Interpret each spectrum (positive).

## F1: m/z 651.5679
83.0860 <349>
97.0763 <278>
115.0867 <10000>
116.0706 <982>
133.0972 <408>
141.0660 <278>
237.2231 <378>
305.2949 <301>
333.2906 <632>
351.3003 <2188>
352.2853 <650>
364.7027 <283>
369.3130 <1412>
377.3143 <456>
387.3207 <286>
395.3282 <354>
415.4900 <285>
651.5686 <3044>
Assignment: Ion C39H75N2O5+, likely [M+H]+ of C39H74N2O5; structure open. Likely class: Carboxylic acids and derivatives. Elutes at 5.6 min.
Assigned peaks: 115.0867 C5H11N2O+; 116.0706 C5H10NO2+; 133.0972 C5H13N2O2+; 333.2906 C21H37N2O+; 351.3003 C21H39N2O2+; 352.2853 C21H38NO3+; 369.3130 C21H41N2O3+; 651.5686 precursor
Ranked candidates for C39H74N2O5 [M+H]+: CCCCCCCCC=CCCCCCCCC(=O)OC(CCCCCCCCCCCCC)CC(=O)NC(CCCN)C(=O)O (in silico): 0.09; CCCCCCCCC=CCCCCCCCC(=O)OC(CCCCCCCC)CCCCCCC(=O)NC(CCCN)C(=O)O: 0.07; something else: 0.84

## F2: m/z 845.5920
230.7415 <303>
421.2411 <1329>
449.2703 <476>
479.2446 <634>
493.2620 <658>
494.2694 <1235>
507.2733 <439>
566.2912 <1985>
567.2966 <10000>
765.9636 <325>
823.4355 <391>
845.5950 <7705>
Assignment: Unknown. Elutes at 9.8 min.

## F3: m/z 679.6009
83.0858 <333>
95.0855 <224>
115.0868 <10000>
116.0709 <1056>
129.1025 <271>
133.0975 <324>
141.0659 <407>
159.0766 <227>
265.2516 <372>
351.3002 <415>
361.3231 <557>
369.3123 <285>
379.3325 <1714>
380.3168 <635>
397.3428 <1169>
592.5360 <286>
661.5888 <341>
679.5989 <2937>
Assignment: Ion C41H79N2O5+, likely [M+H]+ of C41H78N2O5; structure open. Elutes at 13.7 min.
Assigned peaks: 115.0868 C5H11N2O+; 116.0709 C5H10NO2+; 141.0659 C6H9N2O2+; 351.3002 C21H39N2O2+; 361.3231 C23H41N2O+; 379.3325 C23H43N2O2+; 380.3168 C23H42NO3+; 397.3428 C23H45N2O3+; 679.5989 precursor
Ranked candidates for C41H78N2O5 [M+H]+: CCCCCCCCC=CCCCCCCCC(=O)OC(CCCCCCCCCCCCCCC)CC(=O)NC(CCCN)C(=O)O (in silico): 0.10; CCCCCCCCC=CCCCCCCCC(=O)OC(CCCCCCCCC)CCCCCCCC(=O)NC(CCCN)C(=O)O: 0.10; something else: 0.80

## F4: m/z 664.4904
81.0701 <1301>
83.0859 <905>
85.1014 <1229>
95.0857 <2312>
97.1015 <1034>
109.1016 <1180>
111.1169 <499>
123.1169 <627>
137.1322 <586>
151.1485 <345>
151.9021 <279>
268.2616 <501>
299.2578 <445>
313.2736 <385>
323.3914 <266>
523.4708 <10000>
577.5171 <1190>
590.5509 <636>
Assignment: PE 30:0, C35H70NO8P, [M+H]+; phosphatidylethanolamine by its class-specific fragments. Elutes at 6.9 min.
Assigned peaks: 81.0701 C6H9+; 83.0859 C6H11+; 85.1014 C6H13+; 95.0857 C7H11+; 97.1015 C7H13+; 109.1016 C8H13+; 111.1169 C8H15+; 123.1169 C9H15+; 137.1322 C10H17+; 268.2616 C17H34NO+; 299.2578 C18H35O3+; 523.4708 C33H63O4+

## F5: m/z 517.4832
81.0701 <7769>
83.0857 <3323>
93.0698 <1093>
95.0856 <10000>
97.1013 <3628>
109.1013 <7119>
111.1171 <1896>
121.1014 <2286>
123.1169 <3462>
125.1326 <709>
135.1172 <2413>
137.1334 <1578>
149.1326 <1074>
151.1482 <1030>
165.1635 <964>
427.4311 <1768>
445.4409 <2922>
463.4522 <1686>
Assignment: Ion C31H65O5+, likely [M+H]+ of C31H64O5; structure open. Elutes at 5.8 min.
Assigned peaks: 81.0701 C6H9+; 83.0857 C6H11+; 93.0698 C7H9+; 95.0856 C7H11+; 97.1013 C7H13+; 109.1013 C8H13+; 111.1171 C8H15+; 121.1014 C9H13+; 123.1169 C9H15+; 125.1326 C9H17+; 135.1172 C10H15+; 137.1334 C10H17+; 149.1326 C11H17+; 151.1482 C11H19+; 165.1635 C12H21+; 427.4311 C31H55+ loss of H10O5; 445.4409 C31H57O+ loss of H8O4; 463.4522 C31H59O2+ loss of 3 H2O

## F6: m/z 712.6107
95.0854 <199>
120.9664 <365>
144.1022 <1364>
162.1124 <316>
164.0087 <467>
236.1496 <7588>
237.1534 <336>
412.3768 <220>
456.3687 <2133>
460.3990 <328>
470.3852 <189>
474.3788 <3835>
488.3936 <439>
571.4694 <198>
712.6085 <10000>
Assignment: [M+H]+ of DGTS 32:0, C42H81NO7 (rule-based lipid annotation). Elutes at 8.8 min.
Assigned peaks: 144.1022 C7H14NO2+; 162.1124 C7H16NO3+; 236.1496 C10H22NO5+; 456.3687 C26H50NO5+; 460.3990 C26H54NO5+; 474.3788 C26H52NO6+; 488.3936 C27H54NO6+; 712.6085 precursor

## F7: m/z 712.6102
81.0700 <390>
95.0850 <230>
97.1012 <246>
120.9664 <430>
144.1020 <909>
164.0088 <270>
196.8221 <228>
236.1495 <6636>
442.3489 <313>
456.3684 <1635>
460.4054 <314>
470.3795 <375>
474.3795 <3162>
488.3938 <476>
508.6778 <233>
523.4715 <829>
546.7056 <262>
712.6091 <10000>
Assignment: DGTS or DGTA betaine lipid; DGTS 32:0; C42H81NO7; [M+H]+. Elutes at 7.2 min.
Assigned peaks: 81.0700 C6H9+; 144.1020 C7H14NO2+; 236.1495 C10H22NO5+; 456.3684 C26H50NO5+; 474.3795 C26H52NO6+; 488.3938 C27H54NO6+; 523.4715 C33H63O4+; 712.6091 precursor

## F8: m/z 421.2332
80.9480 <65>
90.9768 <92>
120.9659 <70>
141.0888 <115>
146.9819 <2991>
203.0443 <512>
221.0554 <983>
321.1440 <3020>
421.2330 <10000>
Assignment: Ion C18H39NaO7P+, likely [M+Na]+ of C18H39O7P; structure open. Elutes at 5.2 min.
Assigned peaks: 146.9819 C2H5NaO4P+; 203.0443 C6H13NaO4P+; 221.0554 C6H15NaO5P+; 321.1440 C12H27NaO6P+; 421.2330 precursor
Ranked candidates for C18H39O7P [M+Na]+: Tri(butoxyethyl)phosphate, CCCCOCCOP(=O)(OCCOCCCC)OCCOCCCC: 0.14; something else: 0.86

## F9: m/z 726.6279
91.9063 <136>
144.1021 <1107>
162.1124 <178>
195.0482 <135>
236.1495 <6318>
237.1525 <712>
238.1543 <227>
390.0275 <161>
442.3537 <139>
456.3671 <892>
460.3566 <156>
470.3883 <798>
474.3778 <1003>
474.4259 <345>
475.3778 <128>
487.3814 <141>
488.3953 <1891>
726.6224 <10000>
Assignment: Lipid: DGTS 33:0 (C43H83NO7, [M+H]+). Elutes at 11.6 min.
Assigned peaks: 144.1021 C7H14NO2+; 236.1495 C10H22NO5+; 456.3671 C26H50NO5+; 470.3883 C27H52NO5+; 474.3778 C26H52NO6+; 488.3953 C27H54NO6+; 726.6224 precursor

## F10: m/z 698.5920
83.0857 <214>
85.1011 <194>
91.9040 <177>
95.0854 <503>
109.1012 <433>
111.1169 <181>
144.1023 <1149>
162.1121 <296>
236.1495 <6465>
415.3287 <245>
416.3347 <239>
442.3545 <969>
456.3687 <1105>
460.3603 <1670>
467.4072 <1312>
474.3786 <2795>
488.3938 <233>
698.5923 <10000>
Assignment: DGTS 31:0, C41H79NO7, [M+H]+; DGTS or DGTA betaine lipid by its class-specific fragments. Elutes at 10.7 min.
Assigned peaks: 95.0854 C7H11+; 109.1012 C8H13+; 144.1023 C7H14NO2+; 162.1121 C7H16NO3+; 236.1495 C10H22NO5+; 442.3545 C25H48NO5+; 456.3687 C26H50NO5+; 460.3603 C25H50NO6+; 467.4072 C29H55O4+; 474.3786 C26H52NO6+; 698.5923 precursor

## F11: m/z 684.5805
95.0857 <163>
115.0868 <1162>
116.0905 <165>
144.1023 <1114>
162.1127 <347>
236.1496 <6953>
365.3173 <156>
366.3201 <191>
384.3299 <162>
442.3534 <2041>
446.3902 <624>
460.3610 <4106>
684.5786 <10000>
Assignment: DGTS or DGTA betaine lipid; DGTS 30:0; C40H77NO7; [M+H]+. Elutes at 8.7 min.
Assigned peaks: 144.1023 C7H14NO2+; 162.1127 C7H16NO3+; 236.1496 C10H22NO5+; 442.3534 C25H48NO5+; 460.3610 C25H50NO6+; 684.5786 precursor

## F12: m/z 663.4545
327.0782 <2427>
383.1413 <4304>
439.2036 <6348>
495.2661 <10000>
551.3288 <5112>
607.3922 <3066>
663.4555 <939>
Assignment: Tris(2,4-di-tert-butylphenyl)phosphate, C42H63O4P, [M+H]+, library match (level 2). SMILES CC(C)(C)c1ccc(OP(=O)(Oc2ccc(C(C)(C)C)cc2C(C)(C)C)Oc2ccc(C(C)(C)C)cc2C(C)(C)C)c(C(C)(C)C)c1. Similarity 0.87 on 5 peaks. Elutes at 11.8 min.
Assigned peaks: 383.1413 C22H24O4P+; 439.2036 C26H32O4P+; 495.2661 C30H40O4P+; 551.3288 C34H48O4P+; 607.3922 C38H56O4P+ loss of C4H8; 663.4555 precursor

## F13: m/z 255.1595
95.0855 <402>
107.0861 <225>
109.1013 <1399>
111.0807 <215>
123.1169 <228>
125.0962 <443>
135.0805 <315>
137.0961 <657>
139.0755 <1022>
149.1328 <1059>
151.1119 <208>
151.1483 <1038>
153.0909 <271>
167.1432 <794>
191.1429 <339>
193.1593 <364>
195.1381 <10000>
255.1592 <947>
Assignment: Composition C14H23O4+; not identified further. Elutes at 3.9 min.
Assigned peaks: 95.0855 C7H11+; 109.1013 C8H13+; 125.0962 C8H13O+; 137.0961 C9H13O+; 139.0755 C8H11O2+; 149.1328 C11H17+; 151.1483 C11H19+; 167.1432 C11H19O+ loss of C3H4O3; 195.1381 C12H19O2+ loss of C2H4O2; 255.1592 precursor

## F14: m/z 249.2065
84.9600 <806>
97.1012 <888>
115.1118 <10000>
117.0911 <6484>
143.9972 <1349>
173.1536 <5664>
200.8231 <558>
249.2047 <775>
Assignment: Ion C13H29O4+, likely [M+H]+ of C13H28O4; structure open. Elutes at 3.8 min.
Assigned peaks: 97.1012 C7H13+; 115.1118 C7H15O+; 117.0911 C6H13O2+; 173.1536 C10H21O2+ loss of C3H8O2; 249.2047 precursor
Ranked candidates for C13H28O4 [M+H]+: Tri(propylene glycol) butyl ether, CCCCOCC(C)OCC(C)OCC(C)O: 0.30; 2-[2-(2-butoxypropoxy)propoxy]propan-1-ol, CCCCOC(C)COC(C)COC(C)CO: 0.08; 1-[1-(2-butoxypropoxy)propan-2-yloxy]propan-2-ol, CCCCOC(C)COCC(C)OCC(C)O: 0.04; something else: 0.58

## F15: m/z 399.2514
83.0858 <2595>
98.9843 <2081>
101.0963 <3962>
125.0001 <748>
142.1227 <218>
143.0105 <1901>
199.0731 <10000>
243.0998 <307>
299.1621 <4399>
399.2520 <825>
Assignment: [M+H]+, C18H39O7P, CCCCOCCOP(=O)(OCCOCCCC)OCCOCCCC, Tri(butoxyethyl)phosphate [level 2]. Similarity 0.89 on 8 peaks. Elutes at 5.2 min.
Assigned peaks: 83.0858 C6H11+; 98.9843 H4O4P+; 101.0963 C6H13O+ from *CCOCCCC; 125.0001 C2H6O4P+; 143.0105 C2H8O5P+; 199.0731 C6H16O5P+; 243.0998 C8H20O6P+; 299.1621 C12H28O6P+ from *OP(=O)(OCCOCCCC)OCCOCCCC; 399.2520 precursor

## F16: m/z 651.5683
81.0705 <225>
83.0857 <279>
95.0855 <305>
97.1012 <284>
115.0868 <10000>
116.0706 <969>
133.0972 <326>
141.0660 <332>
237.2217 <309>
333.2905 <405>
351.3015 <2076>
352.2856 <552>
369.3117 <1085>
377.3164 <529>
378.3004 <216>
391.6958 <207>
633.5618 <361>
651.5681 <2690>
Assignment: Ion C39H75N2O5+, likely [M+H]+ of C39H74N2O5; structure open. Likely class: Carboxylic acids and derivatives. Elutes at 6.6 min.
Assigned peaks: 115.0868 C5H11N2O+; 116.0706 C5H10NO2+; 333.2905 C21H37N2O+; 351.3015 C21H39N2O2+; 352.2856 C21H38NO3+; 369.3117 C21H41N2O3+; 377.3164 C23H41N2O2+; 651.5681 precursor
Ranked candidates for C39H74N2O5 [M+H]+: CCCCCCCCC=CCCCCCCCC(=O)OC(CCCCCCCCCCCCC)CC(=O)NC(CCCN)C(=O)O (in silico): 0.09; CCCCCCCCC=CCCCCCCCC(=O)OC(CCCCCCCC)CCCCCCC(=O)NC(CCCN)C(=O)O: 0.07; something else: 0.84

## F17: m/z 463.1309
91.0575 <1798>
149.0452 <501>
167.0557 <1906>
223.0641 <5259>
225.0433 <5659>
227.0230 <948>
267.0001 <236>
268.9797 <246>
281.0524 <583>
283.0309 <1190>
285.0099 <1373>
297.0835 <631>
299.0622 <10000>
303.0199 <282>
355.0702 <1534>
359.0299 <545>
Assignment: Composition C23H22F3N2O3S+; not identified further. Elutes at 6.4 min.
Assigned peaks: 91.0575 C4H11S+; 359.0299 C17H9F2N2O3S+

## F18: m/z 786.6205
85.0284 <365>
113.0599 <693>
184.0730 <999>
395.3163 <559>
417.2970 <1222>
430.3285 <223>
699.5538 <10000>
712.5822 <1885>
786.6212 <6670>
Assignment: Not annotated. Elutes at 12.4 min.

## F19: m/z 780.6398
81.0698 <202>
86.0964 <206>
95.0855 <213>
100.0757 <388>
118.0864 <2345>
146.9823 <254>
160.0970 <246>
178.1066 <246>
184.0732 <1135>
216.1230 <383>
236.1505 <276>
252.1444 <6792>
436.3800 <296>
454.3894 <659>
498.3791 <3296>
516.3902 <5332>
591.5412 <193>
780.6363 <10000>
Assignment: Not annotated. Elutes at 6.9 min.

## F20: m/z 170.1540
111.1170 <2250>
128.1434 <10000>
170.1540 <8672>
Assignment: Ion C10H20NO+, likely [M+H]+ of C10H19NO; structure open. Elutes at 9.7 min.
Assigned peaks: 111.1170 C8H15+ loss of C2H5NO; 128.1434 C8H18N+ loss of C2H2O; 170.1540 precursor

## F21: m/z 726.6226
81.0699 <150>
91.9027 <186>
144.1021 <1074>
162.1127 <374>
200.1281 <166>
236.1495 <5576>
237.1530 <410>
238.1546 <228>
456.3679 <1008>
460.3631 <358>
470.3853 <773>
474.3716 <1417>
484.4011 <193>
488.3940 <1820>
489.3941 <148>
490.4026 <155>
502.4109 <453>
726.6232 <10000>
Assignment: DGTS 33:0, C43H83NO7, [M+H]+; DGTS or DGTA betaine lipid by its class-specific fragments. Elutes at 12.9 min.
Assigned peaks: 144.1021 C7H14NO2+; 162.1127 C7H16NO3+; 236.1495 C10H22NO5+; 456.3679 C26H50NO5+; 460.3631 C25H50NO6+; 470.3853 C27H52NO5+; 488.3940 C27H54NO6+; 502.4109 C28H56NO6+; 726.6232 precursor

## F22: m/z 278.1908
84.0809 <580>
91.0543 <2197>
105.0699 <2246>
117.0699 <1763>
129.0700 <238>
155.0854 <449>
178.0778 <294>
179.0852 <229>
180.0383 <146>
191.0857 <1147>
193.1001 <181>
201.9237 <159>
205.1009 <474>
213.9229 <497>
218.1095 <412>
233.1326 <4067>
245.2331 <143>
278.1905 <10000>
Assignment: [M+H]+, C20H23N, c12ccccc1C(=CCCN(C)C)c1ccccc1CC2, Amitriptyline [level 2]. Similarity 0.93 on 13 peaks. Elutes at 3.7 min.
Assigned peaks: 84.0809 C5H10N+; 91.0543 C7H7+ benzyl/tropylium; 105.0699 C8H9+; 117.0699 C9H9+; 129.0700 C10H9+; 155.0854 C12H11+; 179.0852 C14H11+ loss of C6H13N; 191.0857 C15H11+ loss of C5H13N; 193.1001 C15H13+ loss of C5H11N; 205.1009 C16H13+ from *C=C1c2ccccc2CCc2ccccc21; 233.1326 C18H17+ loss of C2H7N; 278.1905 precursor

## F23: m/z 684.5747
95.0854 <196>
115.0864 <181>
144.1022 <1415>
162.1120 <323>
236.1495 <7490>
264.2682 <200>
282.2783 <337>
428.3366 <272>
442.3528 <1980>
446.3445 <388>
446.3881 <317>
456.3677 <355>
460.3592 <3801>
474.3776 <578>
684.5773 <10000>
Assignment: DGTS 30:0, C40H77NO7, [M+H]+; DGTS or DGTA betaine lipid by its class-specific fragments. Elutes at 9.4 min.
Assigned peaks: 144.1022 C7H14NO2+; 162.1120 C7H16NO3+; 236.1495 C10H22NO5+; 282.2783 C18H36NO+; 442.3528 C25H48NO5+; 446.3445 C24H48NO6+; 446.3881 C25H52NO5+; 456.3677 C26H50NO5+; 474.3776 C26H52NO6+; 684.5773 precursor

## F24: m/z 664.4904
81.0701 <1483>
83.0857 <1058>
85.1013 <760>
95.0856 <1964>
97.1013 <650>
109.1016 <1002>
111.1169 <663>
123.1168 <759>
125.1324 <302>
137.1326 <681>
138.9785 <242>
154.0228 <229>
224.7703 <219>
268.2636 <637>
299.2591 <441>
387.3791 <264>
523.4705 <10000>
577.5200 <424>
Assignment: Fragments are those of a phosphatidylethanolamine. Mass fits PE 30:0, C35H70NO8P, as [M+H]+. Elutes at 6.1 min.
Assigned peaks: 81.0701 C6H9+; 83.0857 C6H11+; 85.1013 C6H13+; 95.0856 C7H11+; 97.1013 C7H13+; 109.1016 C8H13+; 111.1169 C8H15+; 123.1168 C9H15+; 137.1326 C10H17+; 268.2636 C17H34NO+; 299.2591 C18H35O3+; 523.4705 C33H63O4+

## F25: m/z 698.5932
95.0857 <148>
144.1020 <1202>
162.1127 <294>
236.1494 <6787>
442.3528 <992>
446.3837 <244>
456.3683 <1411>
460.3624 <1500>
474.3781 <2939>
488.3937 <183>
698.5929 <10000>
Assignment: Lipid: DGTS 31:0 (C41H79NO7, [M+H]+). Elutes at 11.8 min.
Assigned peaks: 144.1020 C7H14NO2+; 162.1127 C7H16NO3+; 236.1494 C10H22NO5+; 442.3528 C25H48NO5+; 456.3683 C26H50NO5+; 460.3624 C25H50NO6+; 474.3781 C26H52NO6+; 698.5929 precursor

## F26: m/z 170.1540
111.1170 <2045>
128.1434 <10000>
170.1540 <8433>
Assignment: Ion C10H20NO+, likely [M+H]+ of C10H19NO; structure open. Elutes at 11.5 min.
Assigned peaks: 111.1170 C8H15+ loss of C2H5NO; 128.1434 C8H18N+ loss of C2H2O; 170.1540 precursor
Ranked candidates for C10H19NO [M+H]+: N-oct-7-enylacetamide, C=CCCCCCCNC(C)=O: 0.30; something else: 0.70

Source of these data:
Instrument: Q Exactive
This injection: run type: blank
Dataset: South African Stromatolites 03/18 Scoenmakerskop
